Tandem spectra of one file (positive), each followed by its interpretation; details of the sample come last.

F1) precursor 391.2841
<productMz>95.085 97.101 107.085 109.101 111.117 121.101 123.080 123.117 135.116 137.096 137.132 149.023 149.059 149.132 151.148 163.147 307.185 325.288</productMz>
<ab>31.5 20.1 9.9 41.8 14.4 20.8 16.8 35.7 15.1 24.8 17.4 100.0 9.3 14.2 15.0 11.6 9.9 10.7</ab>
<annotation>"C7H11+" "C7H13+" "C8H11+" "C8H13+" "C8H15+" "C9H13+" "C8H11O+" "C9H15+" "C10H15+" "C9H13O+" "C10H17+" "C8H5O3+" "C9H9O2+" "C11H17+" "C11H19+" "C12H19+" "" ""</annotation>
Result: C24H39O4+; most likely C24H38O4 as [M+H]+. No structure assigned. Estimated probability 0.93. Retention 29.9 min.

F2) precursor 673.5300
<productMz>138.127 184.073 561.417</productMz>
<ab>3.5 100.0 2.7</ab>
<annotation>"" "C5H15NO4P+" ""</annotation>
Result: Lipid: SM 32:2;O2 (C37H73N2O6P, [M+H]+). Only the total of carbons and double bonds is known. Retention 41.1 min.

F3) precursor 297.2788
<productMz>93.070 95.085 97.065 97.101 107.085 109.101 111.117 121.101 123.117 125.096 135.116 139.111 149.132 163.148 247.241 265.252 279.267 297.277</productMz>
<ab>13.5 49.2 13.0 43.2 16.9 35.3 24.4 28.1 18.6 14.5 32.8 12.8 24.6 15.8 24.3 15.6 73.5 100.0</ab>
<annotation>"C7H9+" "C7H11+" "C6H9O+" "C7H13+" "C8H11+" "C8H13+" "C8H15+" "C9H13+" "C9H15+" "C8H13O+" "C10H15+" "C9H15O+" "C11H17+" "C12H19+" "C18H31+ loss of CH6O2" "C18H33O+ loss of CH4O" "C19H35O+ loss of H2O" "precursor"</annotation>
Result: C19H37O2+; most likely C19H36O2 as [M+H]+. No structure assigned. Estimated probability 0.87. Retention 28.6 min.

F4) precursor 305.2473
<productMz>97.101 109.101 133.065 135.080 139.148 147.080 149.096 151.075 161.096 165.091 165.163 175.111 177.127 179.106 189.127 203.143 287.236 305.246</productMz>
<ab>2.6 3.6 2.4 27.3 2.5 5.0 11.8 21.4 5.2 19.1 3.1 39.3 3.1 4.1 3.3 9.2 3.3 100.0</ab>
<annotation>"C7H13+" "C8H13+" "C9H9O+" "C9H11O+" "C10H19+" "C10H11O+" "C10H13O+" "C9H11O2+" "C11H13O+" "C10H13O2+" "C12H21+" "C12H15O+" "C12H17O+" "C11H15O2+" "C13H17O+" "C14H19O+" "C20H31O+ loss of H2O" "precursor"</annotation>
Result: Composition C20H33O2+; not identified further. Estimated probability 1.00. Retention 28.3 min.

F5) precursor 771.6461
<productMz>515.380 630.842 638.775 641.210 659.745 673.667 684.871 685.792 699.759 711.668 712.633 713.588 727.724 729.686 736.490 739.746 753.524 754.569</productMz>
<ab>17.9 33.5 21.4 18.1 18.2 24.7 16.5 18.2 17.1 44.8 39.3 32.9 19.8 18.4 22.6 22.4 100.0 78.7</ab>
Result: No annotation. Retention 30.6 min.

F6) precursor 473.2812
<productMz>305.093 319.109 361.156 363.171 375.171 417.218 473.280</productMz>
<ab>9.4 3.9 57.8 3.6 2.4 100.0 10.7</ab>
<annotation>"C16H18O4P+" "" "C20H26O4P+" "" "" "C24H34O4P+ loss of C4H8" "precursor"</annotation>
Result: C28H42O4P+; most likely C28H41O4P as [M+H]+. No structure assigned. Likely class: Organic phosphoric acids and derivatives. Estimated probability 0.92. Retention 31.5 min.
Chance of each structure for C28H41O4P [M+H]+: 31% CC(C)(C)c1cc2c(c(C(C)(C)C)c1)OP(=O)(O)Oc1c-2cc(C(C)(C)C)cc1C(C)(C)C | 3% CCCc1cc2c(c(C(C)(C)C)c1)OP(=O)(O)Oc1c(cc(CCC)cc1C(C)(C)C)CC2 | 66% not listed

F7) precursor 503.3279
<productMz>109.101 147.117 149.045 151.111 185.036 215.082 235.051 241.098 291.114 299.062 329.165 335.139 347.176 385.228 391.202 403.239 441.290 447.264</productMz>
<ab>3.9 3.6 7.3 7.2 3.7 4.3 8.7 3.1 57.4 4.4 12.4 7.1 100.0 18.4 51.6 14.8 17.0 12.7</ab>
<annotation>"" "" "" "C10H15O+" "" "C10H16O3P+" "C12H12O3P+" "" "C16H20O3P+" "" "" "C18H24O4P+" "C20H28O3P+" "" "C22H32O4P+" "C24H36O3P+" "" "C26H40O4P+ loss of C4H8"</annotation>
Result: C30H48O4P+; most likely C30H47O4P as [M+H]+. No structure assigned. Likely class: Benzene and substituted derivatives. Estimated probability 0.94. Retention 35.9 min.
Chance of each structure for C30H47O4P [M+H]+: 24% bis(2,4-ditert-butylphenyl) 2-hydroxyethyl phosphite, CC(C)(C)c1ccc(OP(OCCO)Oc2ccc(C(C)(C)C)cc2C(C)(C)C)c(C(C)(C)C)c1 | 76% not listed

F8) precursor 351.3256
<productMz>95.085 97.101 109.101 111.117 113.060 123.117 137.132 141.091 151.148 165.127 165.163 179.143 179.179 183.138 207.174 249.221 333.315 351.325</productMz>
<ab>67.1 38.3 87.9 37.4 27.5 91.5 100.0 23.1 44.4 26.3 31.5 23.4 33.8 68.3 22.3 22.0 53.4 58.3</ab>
<annotation>"C7H11+" "C7H13+" "C8H13+" "C8H15+" "C6H9O2+" "C9H15+" "C10H17+" "C8H13O2+" "C11H19+" "C11H17O+" "C12H21+" "C12H19O+" "C13H23+" "C11H19O2+" "C14H23O+" "C17H29O+" "C23H41O+ loss of H2O" "precursor"</annotation>
Result: Composition C23H43O2+; not identified further. Estimated probability 0.98. Retention 36.7 min.

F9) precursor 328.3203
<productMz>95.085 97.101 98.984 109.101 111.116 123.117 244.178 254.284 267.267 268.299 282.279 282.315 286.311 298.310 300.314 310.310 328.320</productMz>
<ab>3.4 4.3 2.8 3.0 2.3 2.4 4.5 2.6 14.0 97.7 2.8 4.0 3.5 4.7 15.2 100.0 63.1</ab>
<annotation>"" "C7H13+" "" "" "" "" "" "" "C18H35O+ loss of C2H7NO" "C18H38N+ loss of C2H4O2" "" "" "" "C19H40NO+ loss of CH2O" "" "C20H40NO+ loss of H2O" "precursor"</annotation>
Result: C20H42NO2+; most likely C20H41NO2 as [M+H]+. No structure assigned. Estimated probability 0.86. Retention 29.3 min.
Chance of each structure for C20H41NO2 [M+H]+: 10% N-[(2S,3R)-3-hydroxyoctadecan-2-yl]acetamide, CCCCCCCCCCCCCCCC(O)C(C)NC(C)=O | 7% N-(18-hydroxyoctadecyl)acetamide, CC(=O)NCCCCCCCCCCCCCCCCCCO | 4% NAE 18:0, CCCCCCCCCCCCCCCCCC(=O)NCCO | 79% not listed

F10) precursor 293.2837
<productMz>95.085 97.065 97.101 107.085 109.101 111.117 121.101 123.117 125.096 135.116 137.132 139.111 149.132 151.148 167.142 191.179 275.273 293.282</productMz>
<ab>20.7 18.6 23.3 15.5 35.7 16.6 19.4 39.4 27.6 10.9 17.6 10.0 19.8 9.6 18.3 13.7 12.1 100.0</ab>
<annotation>"C7H11+" "C6H9O+" "C7H13+" "C8H11+" "C8H13+" "C8H15+" "C9H13+" "C9H15+" "C8H13O+" "C10H15+" "C10H17+" "C9H15O+" "C11H17+" "C11H19+" "C11H19O+" "C14H23+" "C20H35+ loss of H2O" "precursor"</annotation>
Result: Composition C20H37O+; not identified further. Estimated probability 1.00. Retention 29.3 min.

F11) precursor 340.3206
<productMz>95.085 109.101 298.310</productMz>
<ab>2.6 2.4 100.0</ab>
<annotation>"" "" "C19H40NO+ loss of C2H2O"</annotation>
Result: Composition C21H42NO2+; not identified further. Estimated probability 1.00. Retention 29.7 min.

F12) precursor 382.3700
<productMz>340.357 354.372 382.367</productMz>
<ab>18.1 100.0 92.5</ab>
<annotation>"C22H46NO+ loss of C2H2O" "C23H48NO+ loss of CO" "precursor"</annotation>
Result: Composition C24H48NO2+; not identified further. Estimated probability 0.99. Retention 29.6 min.

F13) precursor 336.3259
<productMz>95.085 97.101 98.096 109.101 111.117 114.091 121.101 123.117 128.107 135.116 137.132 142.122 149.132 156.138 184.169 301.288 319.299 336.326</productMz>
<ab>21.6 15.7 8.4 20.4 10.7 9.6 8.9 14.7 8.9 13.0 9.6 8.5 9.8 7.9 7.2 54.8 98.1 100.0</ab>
<annotation>"C7H11+" "C7H13+" "C6H12N+" "C8H13+" "C8H15+" "C6H12NO+" "C9H13+" "C9H15+" "C7H14NO+" "C10H15+" "C10H17+" "C8H16NO+" "C11H17+" "C9H18NO+" "C11H22NO+" "C22H37+ loss of H2O + NH3" "C22H39O+ loss of NH3" "precursor"</annotation>
Result: Composition C22H42NO+; not identified further. Estimated probability 0.99. Retention 34.5 min.

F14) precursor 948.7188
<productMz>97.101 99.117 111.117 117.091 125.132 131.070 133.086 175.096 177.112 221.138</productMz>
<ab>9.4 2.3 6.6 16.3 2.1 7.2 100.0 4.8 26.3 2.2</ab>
<annotation>"C7H13+" "" "C8H15+" "C6H13O2+" "" "C6H11O3+" "C6H13O3+" "C8H15O4+" "C8H17O4+" ""</annotation>
Result: C48H102NO16+; most likely C48H98O16 as [M+NH4]+. No structure assigned. Estimated probability 0.93. Retention 31.6 min.
Chance of each structure for C48H98O16 [M+NH4]+: 30% CCCCCCCCCCCCCCCCCCOCCOCCOCCOCCOCCOCCOCCOCCOCCOCCOCCOCCOCCOCCOCCO | 70% not listed

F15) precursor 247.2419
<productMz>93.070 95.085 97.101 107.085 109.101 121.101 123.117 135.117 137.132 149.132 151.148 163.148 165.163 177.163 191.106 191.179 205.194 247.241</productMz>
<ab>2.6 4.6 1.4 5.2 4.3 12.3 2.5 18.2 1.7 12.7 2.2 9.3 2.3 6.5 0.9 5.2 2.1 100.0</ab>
<annotation>"C7H9+" "C7H11+" "C7H13+" "C8H11+" "C8H13+" "C9H13+" "C9H15+" "C10H15+" "C10H17+" "C11H17+ loss of C7H14" "C11H19+ loss of C7H12" "C12H19+ loss of C6H12" "C12H21+ loss of C6H10" "C13H21+ loss of C5H10" "" "C14H23+ loss of C4H8" "C15H25+ loss of C3H6" "precursor"</annotation>
Result: Composition C18H31+; not identified further. Estimated probability 1.00. Retention 27.6 min.

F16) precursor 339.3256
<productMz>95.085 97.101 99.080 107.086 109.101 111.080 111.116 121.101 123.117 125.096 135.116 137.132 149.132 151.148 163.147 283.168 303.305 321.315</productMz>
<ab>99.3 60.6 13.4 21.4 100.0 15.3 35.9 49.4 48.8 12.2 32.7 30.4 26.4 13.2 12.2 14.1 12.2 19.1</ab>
<annotation>"C7H11+" "C7H13+" "C6H11O+" "C8H11+" "C8H13+" "C7H11O+" "C8H15+" "C9H13+" "C9H15+" "C8H13O+" "C10H15+" "C10H17+" "C11H17+" "C11H19+" "C12H19+" "" "C22H39+ loss of 2 H2O" "C22H41O+ loss of H2O"</annotation>
Result: Composition C22H43O2+; not identified further. Estimated probability 0.98. Retention 35.8 min.

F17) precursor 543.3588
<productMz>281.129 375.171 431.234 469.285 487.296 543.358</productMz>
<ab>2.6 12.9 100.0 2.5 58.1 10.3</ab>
<annotation>"" "C21H28O4P+" "C25H36O4P+" "" "C29H44O4P+ loss of C4H8" "precursor"</annotation>
Result: C33H52O4P+; most likely C33H51O4P as [M+H]+. No structure assigned. Estimated probability 0.91. Retention 41.0 min.

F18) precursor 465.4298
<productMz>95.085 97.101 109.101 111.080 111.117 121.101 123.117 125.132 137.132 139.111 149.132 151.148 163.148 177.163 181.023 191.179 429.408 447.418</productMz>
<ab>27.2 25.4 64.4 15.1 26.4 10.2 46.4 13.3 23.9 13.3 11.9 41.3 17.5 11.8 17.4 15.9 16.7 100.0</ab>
<annotation>"C7H11+" "C7H13+" "C8H13+" "C7H11O+" "C8H15+" "C9H13+" "C9H15+" "C9H17+" "C10H17+" "C9H15O+" "C11H17+" "C11H19+" "C12H19+" "C13H21+" "" "C14H23+" "C30H53O+ loss of 2 H2O" "C30H55O2+ loss of H2O"</annotation>
Result: Composition C30H57O3+; not identified further. Estimated probability 0.97. Retention 33.6 min.

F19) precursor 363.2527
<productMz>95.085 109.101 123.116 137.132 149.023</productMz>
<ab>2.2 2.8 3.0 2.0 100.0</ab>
<annotation>"" "" "" "" "C8H5O3+"</annotation>
Result: C22H35O4+; most likely C22H34O4 as [M+H]+. No structure assigned. Likely class: Benzene and substituted derivatives. Estimated probability 0.98. Retention 28.8 min.
Chance of each structure for C22H34O4 [M+H]+: 9% Diheptyl phthalate, CCCCCCCOC(=O)c1ccccc1C(=O)OCCCCCCC | 5% 2-tetradecoxycarbonylbenzoic acid, CCCCCCCCCCCCCCOC(=O)c1ccccc1C(=O)O | 4% Diisoheptyl phthalate, CC(C)CCCCOC(=O)c1ccccc1C(=O)OCCCCC(C)C | 82% not listed

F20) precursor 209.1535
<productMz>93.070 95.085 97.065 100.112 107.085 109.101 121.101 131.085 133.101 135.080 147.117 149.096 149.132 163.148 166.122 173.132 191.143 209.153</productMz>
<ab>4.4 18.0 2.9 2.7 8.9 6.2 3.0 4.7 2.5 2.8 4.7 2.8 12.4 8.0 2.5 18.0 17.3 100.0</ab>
<annotation>"C7H9+" "C7H11+" "C6H9O+" "" "C8H11+" "C8H13+" "C9H13+ loss of C4H8O2" "C10H11+ loss of C3H10O2" "C10H13+ loss of C3H8O2" "C9H11O+ loss of C4H10O" "C11H15+ loss of C2H6O2" "C10H13O+ loss of C3H8O" "C11H17+ loss of C2H4O2" "C12H19+ loss of CH2O2" "" "C13H17+ loss of 2 H2O" "C13H19O+ loss of H2O" "precursor"</annotation>
Result: Composition C13H21O2+; not identified further. Estimated probability 1.00. Retention 28.5 min.

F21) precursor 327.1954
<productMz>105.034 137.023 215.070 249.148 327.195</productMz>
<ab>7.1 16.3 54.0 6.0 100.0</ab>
<annotation>"C7H5O+" "C7H5O3+" "C13H11O3+" "C15H21O3+ loss of C6H6" "precursor"</annotation>
Result: [M+H]+ of C21H26O3: Octabenzone, CCCCCCCCOc1ccc(C(=O)c2ccccc2)c(O)c1, or an isomer much like it. Estimated probability 0.95. Retention 30.5 min.
Chance of each structure for C21H26O3 [M+H]+: 47% Octabenzone, CCCCCCCCOc1ccc(C(=O)c2ccccc2)c(O)c1 | 53% not listed

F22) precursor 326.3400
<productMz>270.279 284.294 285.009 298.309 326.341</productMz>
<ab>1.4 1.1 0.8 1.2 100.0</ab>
<annotation>"C17H36NO+ loss of C4H8" "C18H38NO+ loss of C3H6" "" "C19H40NO+ loss of C2H4" "precursor"</annotation>
Result: Composition C21H44NO+; not identified further. Estimated probability 0.95. Retention 38.7 min.

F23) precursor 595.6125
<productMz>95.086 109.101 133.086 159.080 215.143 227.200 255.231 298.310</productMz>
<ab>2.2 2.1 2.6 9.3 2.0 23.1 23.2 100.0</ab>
<annotation>"" "" "" "" "" "C14H27O2+" "C16H31O2+" "C19H40NO+"</annotation>
Result: Composition C38H79N2O2+; not identified further. Estimated probability 0.98. Retention 37.6 min.

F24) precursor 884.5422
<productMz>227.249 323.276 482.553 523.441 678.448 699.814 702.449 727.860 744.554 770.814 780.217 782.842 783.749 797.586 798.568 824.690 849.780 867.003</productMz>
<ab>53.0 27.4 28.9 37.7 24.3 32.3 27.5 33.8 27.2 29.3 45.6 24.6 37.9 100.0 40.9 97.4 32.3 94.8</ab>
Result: Not annotated. Retention 40.2 min.

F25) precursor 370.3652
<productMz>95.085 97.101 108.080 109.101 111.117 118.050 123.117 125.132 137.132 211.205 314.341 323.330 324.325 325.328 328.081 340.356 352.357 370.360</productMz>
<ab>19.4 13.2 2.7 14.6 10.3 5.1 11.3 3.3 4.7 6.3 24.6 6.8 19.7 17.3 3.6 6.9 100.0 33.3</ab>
<annotation>"C7H11+" "C7H13+" "" "C8H13+" "C8H15+" "" "C9H15+" "" "C10H17+" "C14H27O+" "C20H44NO+ loss of C3H4O" "C22H43O+ loss of CH5NO" "C21H42NO+ loss of C2H6O" "" "" "C22H46NO+ loss of CH2O" "C23H46NO+ loss of H2O" ""</annotation>
Result: C23H48NO2+ fits the precursor and fragments; [M+H]+ of C23H47NO2. Structure not assigned. Retention 38.4 min.

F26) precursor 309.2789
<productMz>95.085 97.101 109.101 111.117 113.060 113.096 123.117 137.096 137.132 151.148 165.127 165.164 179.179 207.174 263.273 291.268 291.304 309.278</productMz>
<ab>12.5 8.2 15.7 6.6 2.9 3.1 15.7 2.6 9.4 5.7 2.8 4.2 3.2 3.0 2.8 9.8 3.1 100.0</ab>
<annotation>"C7H11+" "C7H13+" "C8H13+" "C8H15+" "C6H9O2+" "C7H13O+" "C9H15+" "C9H13O+" "C10H17+" "C11H19+" "C11H17O+" "C12H21+" "C13H23+" "C14H23O+" "C19H35+ loss of CH2O2" "C20H35O+ loss of H2O" "" "precursor"</annotation>
Result: Composition C20H37O2+; not identified further. Estimated probability 1.00. Retention 28.6 min.

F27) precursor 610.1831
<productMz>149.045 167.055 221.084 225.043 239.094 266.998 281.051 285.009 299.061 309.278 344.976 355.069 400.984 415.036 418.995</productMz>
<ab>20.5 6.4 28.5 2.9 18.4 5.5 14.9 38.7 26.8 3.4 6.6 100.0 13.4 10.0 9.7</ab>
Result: Unknown. Retention 28.9 min.

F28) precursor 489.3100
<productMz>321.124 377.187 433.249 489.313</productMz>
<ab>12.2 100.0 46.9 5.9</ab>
<annotation>"C17H22O4P+" "C21H30O4P+" "C25H38O4P+ loss of C4H8" "precursor"</annotation>
Result: C29H46O4P+; most likely C29H45O4P as [M+H]+. No structure assigned. Estimated probability 0.92. Retention 40.7 min.
Chance of each structure for C29H45O4P [M+H]+: 20% bis(2,4-ditert-butylphenyl) methyl phosphate, COP(=O)(Oc1ccc(C(C)(C)C)cc1C(C)(C)C)Oc1ccc(C(C)(C)C)cc1C(C)(C)C | 80% not listed

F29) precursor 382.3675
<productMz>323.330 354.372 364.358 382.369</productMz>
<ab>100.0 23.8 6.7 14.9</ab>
<annotation>"C22H43O+ loss of C2H5NO" "C23H48NO+ loss of CO" "C24H46NO+ loss of H2O" "precursor"</annotation>
Result: C24H48NO2+; most likely C24H47NO2 as [M+H]+. No structure assigned. Estimated probability 0.94. Retention 39.9 min.

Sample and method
Organism: Homo sapiens
Mass spectrometer: LTQ Orbitrap Velos
Run details: method: lipidomics LC-MS/MS, HSST3 column, positive mode; treatment: icMERS-CoV infection; material: primary lung fibroblasts; time: 48 h
Dataset: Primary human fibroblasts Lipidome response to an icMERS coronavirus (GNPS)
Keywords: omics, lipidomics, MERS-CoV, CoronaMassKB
